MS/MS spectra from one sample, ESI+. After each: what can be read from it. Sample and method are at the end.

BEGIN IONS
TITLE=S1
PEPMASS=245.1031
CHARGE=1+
55.0554 3
83.0499 100 C5H7O+
113.0599 12 C6H9O2+
143.0703 3
203.0915 6
245.1019 25 C11H17O6+ precursor
END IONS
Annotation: Composition C11H17O6+; not identified further. (p = 0.99). Eluted at 30.3 min.

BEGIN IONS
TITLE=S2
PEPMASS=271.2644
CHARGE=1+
55.0552 10 C4H7+
57.0709 56 C4H9+
59.0500 3 C3H7O+
69.0708 21 C5H9+
71.0864 31 C5H11+
73.0658 5 C4H9O+
81.0704 7 C6H9+
83.0864 17 C6H11+
85.1020 20 C6H13+
93.0704 6 C7H9+
95.0861 11 C7H11+
97.0655 8 C6H9O+
97.1016 12 C7H13+
103.0759 41 C5H11O2+
107.0857 3 C8H11+
111.0810 3 C7H11O+
117.0913 20 C6H13O2+
121.1014 3 C9H13+
125.0961 3 C8H13O+
131.1071 6 C7H15O2+
135.1173 8 C10H15+
271.2631 100 C17H35O2+ precursor
END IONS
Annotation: Ion C17H35O2+, likely [M+H]+ of C17H34O2; structure open. Class: Fatty Acyls. (p = 0.99). Eluted at 30.6 min.
Ranked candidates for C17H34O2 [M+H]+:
38% Methyl hexadecanoate, CCCCCCCCCCCCCCCC(=O)OC
62% not listed

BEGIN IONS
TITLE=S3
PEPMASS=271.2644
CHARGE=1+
55.0553 11 C4H7+
57.0709 46 C4H9+
59.0501 3 C3H7O+
67.0553 3 C5H7+
69.0709 19 C5H9+
71.0865 31 C5H11+
73.0656 3 C4H9O+
81.0706 8 C6H9+
83.0861 15 C6H11+
85.1019 16 C6H13+
89.0602 8
95.0861 9 C7H11+
97.0654 8 C6H9O+
97.1017 14 C7H13+
103.0760 36 C5H11O2+
111.0810 6 C7H11O+
117.0915 22 C6H13O2+
121.1015 7 C9H13+
131.1067 6 C7H15O2+
135.1179 4 C10H15+
163.1484 3
271.2632 100 C17H35O2+ precursor
END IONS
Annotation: Ion C17H35O2+, likely [M+H]+ of C17H34O2; structure open. Class: Fatty Acyls. (p = 0.99). Eluted at 30.7 min.
Ranked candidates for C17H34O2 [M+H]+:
38% Methyl hexadecanoate, CCCCCCCCCCCCCCCC(=O)OC
62% not listed

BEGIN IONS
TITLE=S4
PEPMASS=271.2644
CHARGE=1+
55.0552 9 C4H7+
57.0710 49 C4H9+
67.0552 3 C5H7+
69.0708 22 C5H9+
71.0865 31 C5H11+
73.0656 6 C4H9O+
81.0707 8 C6H9+
83.0864 19 C6H11+
85.1019 16 C6H13+
89.0604 6
93.0704 3 C7H9+
95.0862 8 C7H11+
97.0656 3 C6H9O+
97.1021 11 C7H13+
103.0759 38 C5H11O2+
111.0809 7 C7H11O+
117.0915 21 C6H13O2+
121.1014 6 C9H13+
125.0963 3 C8H13O+
131.1071 8 C7H15O2+
135.1170 8 C10H15+
271.2632 100 C17H35O2+ precursor
END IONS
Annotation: Ion C17H35O2+, likely [M+H]+ of C17H34O2; structure open. Class: Fatty Acyls. (p = 0.99). Eluted at 30.3 min.
Ranked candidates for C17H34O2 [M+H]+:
38% Methyl hexadecanoate, CCCCCCCCCCCCCCCC(=O)OC
62% not listed

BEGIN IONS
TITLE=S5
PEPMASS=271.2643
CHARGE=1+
55.0552 11 C4H7+
57.0710 53 C4H9+
69.0708 18 C5H9+
71.0865 31 C5H11+
73.0656 6 C4H9O+
81.0707 7 C6H9+
83.0864 18 C6H11+
85.1018 13 C6H13+
89.0605 7
93.0707 5 C7H9+
95.0866 10 C7H11+
97.1016 11 C7H13+
101.0606 3 C5H9O2+
103.0760 40 C5H11O2+
107.0859 3 C8H11+
109.1016 3 C8H13+
117.0914 22 C6H13O2+
121.1016 6 C9H13+
131.1065 6 C7H15O2+
135.1169 3 C10H15+
149.1323 3
271.2631 100 C17H35O2+ precursor
END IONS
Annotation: Ion C17H35O2+, likely [M+H]+ of C17H34O2; structure open. Class: Fatty Acyls. (p = 0.99). Eluted at 30.5 min.
Ranked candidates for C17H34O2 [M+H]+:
38% Methyl hexadecanoate, CCCCCCCCCCCCCCCC(=O)OC
62% not listed

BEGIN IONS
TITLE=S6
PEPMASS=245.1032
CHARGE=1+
83.0500 100 C5H7O+
113.0602 14 C6H9O2+
143.0704 5 C7H11O3+
203.0919 5 C9H15O5+ (C2H2O lost)
245.1019 20 C11H17O6+ precursor
END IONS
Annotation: Composition C11H17O6+; not identified further. (p = 0.99). Eluted at 30.3 min.

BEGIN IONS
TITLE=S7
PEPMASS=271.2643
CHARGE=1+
55.0553 11 C4H7+
57.0709 51 C4H9+
59.0504 4 C3H7O+
69.0709 22 C5H9+
71.0865 31 C5H11+
81.0706 7 C6H9+
83.0862 17 C6H11+
85.1021 16 C6H13+
89.0604 8
95.0861 8 C7H11+
97.0652 6 C6H9O+
97.1017 16 C7H13+
103.0759 39 C5H11O2+
107.0864 5 C8H11+
109.1015 3 C8H13+
111.0809 6 C7H11O+
117.0914 23 C6H13O2+
121.1016 6 C9H13+
131.1069 6 C7H15O2+
135.1170 7 C10H15+
149.1321 6
271.2632 100 C17H35O2+ precursor
END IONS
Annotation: Ion C17H35O2+, likely [M+H]+ of C17H34O2; structure open. Class: Fatty Acyls. (p = 0.99). Eluted at 30.5 min.
Ranked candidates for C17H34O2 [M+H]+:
38% Methyl hexadecanoate, CCCCCCCCCCCCCCCC(=O)OC
62% not listed

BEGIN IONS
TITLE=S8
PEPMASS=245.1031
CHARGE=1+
55.0552 5 C4H7+
83.0499 100 C5H7O+
113.0602 12 C6H9O2+
143.0706 6 C7H11O3+
203.0913 6
245.1018 23 C11H17O6+ precursor
END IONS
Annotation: Composition C11H17O6+; not identified further. (p = 0.99). Eluted at 30.3 min.

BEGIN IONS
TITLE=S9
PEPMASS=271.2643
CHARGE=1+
55.0553 11 C4H7+
57.0710 57 C4H9+
59.0503 3 C3H7O+
69.0708 21 C5H9+
71.0865 34 C5H11+
73.0656 3 C4H9O+
81.0705 6 C6H9+
83.0863 16 C6H11+
85.1020 16 C6H13+
89.0605 3
95.0863 12 C7H11+
97.0653 6 C6H9O+
97.1019 14 C7H13+
103.0760 37 C5H11O2+
111.0808 7 C7H11O+
117.0915 24 C6H13O2+
121.1012 3 C9H13+
125.0968 5 C8H13O+
131.1070 6 C7H15O2+
135.1173 8 C10H15+
149.1326 3 C11H17+
271.2632 100 C17H35O2+ precursor
END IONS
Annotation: Ion C17H35O2+, likely [M+H]+ of C17H34O2; structure open. Class: Fatty Acyls. (p = 0.99). Eluted at 30.6 min.
Ranked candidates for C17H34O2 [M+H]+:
38% Methyl hexadecanoate, CCCCCCCCCCCCCCCC(=O)OC
62% not listed

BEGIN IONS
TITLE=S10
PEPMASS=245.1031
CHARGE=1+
55.0554 4
83.0499 100 C5H7O+
113.0602 11 C6H9O2+
143.0701 5 C7H11O3+
203.0923 5 C9H15O5+ (C2H2O lost)
245.1017 21 C11H17O6+ precursor
END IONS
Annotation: Composition C11H17O6+; not identified further. (p = 0.99). Eluted at 30.3 min.

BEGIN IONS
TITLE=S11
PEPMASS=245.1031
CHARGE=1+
83.0499 100 C5H7O+
113.0600 13 C6H9O2+
142.1727 2
143.0703 2
203.0906 3
245.1023 25 C11H17O6+ precursor
END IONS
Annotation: Composition C11H17O6+; not identified further. (p = 0.99). Eluted at 30.4 min.

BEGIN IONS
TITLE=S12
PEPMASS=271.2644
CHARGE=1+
55.0553 10 C4H7+
57.0710 44 C4H9+
69.0708 20 C5H9+
71.0500 5 C4H7O+
71.0865 29 C5H11+
73.0658 2 C4H9O+
81.0706 3 C6H9+
83.0864 14 C6H11+
85.1019 15 C6H13+
89.0604 8
95.0861 7 C7H11+
97.0656 6 C6H9O+
97.1018 12 C7H13+
103.0759 34 C5H11O2+
109.1018 5 C8H13+
111.0810 3 C7H11O+
117.0912 18 C6H13O2+
121.1014 3 C9H13+
125.0964 3 C8H13O+
131.1067 6 C7H15O2+
135.1173 6 C10H15+
271.2633 100 C17H35O2+ precursor
END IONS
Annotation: Ion C17H35O2+, likely [M+H]+ of C17H34O2; structure open. (p = 0.99). Eluted at 30.5 min.
Ranked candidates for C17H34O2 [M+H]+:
38% Methyl hexadecanoate, CCCCCCCCCCCCCCCC(=O)OC
62% not listed

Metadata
Species: Streptomyces coelicolor
Instrument: Diones UltiMate 3000
Preparation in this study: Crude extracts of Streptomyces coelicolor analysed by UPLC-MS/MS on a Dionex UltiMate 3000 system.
Data set: Streptomyces data August 2019
Accession: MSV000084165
